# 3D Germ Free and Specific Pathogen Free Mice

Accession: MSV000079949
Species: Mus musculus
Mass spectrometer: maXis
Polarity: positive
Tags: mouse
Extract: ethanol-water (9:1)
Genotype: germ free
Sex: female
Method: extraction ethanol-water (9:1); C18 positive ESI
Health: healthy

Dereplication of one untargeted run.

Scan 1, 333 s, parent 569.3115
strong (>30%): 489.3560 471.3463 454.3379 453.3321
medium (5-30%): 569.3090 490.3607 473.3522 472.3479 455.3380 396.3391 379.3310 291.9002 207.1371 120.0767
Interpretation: Ion formula C28H50NaO8S+; adduct and structure open. Likely class: Steroids and steroid derivatives. Estimated probability 0.96.
Peaks: 569.3090 C28H50NaO8S+ (precursor) | 489.3560 C28H50NaO5+ (loss of SO3) | 471.3463 C28H48NaO4+ (loss of H2O4S) | 207.1371 C13H19O2+

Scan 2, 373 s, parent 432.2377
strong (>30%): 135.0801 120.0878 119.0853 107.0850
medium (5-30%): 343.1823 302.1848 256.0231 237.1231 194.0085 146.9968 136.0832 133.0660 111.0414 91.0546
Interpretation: Ion formula C24H34NO6+; adduct and structure open. Estimated probability 0.92.
Peaks: 135.0801 C9H11O+ | 119.0853 C9H11+ | 107.0850 C8H11+ | 91.0546 C7H7+

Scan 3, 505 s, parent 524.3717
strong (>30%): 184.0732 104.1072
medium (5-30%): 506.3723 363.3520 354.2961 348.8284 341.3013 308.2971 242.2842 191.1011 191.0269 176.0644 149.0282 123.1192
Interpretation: Fragments are those of a lysophosphatidylcholine. Mass fits LPC 18:0, C26H54NO7P, as [M+H]+.
Peaks: 242.2842 C16H36N+ | 184.0732 C5H15NO4P+ | 104.1072 C5H14NO+

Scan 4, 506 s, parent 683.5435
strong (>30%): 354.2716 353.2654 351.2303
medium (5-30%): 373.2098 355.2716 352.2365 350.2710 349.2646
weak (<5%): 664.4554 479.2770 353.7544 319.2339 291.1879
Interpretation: Ion formula C38H76NaO8+; adduct and structure open. Estimated probability 0.90.
Peaks: 353.2654 C19H38NaO4+
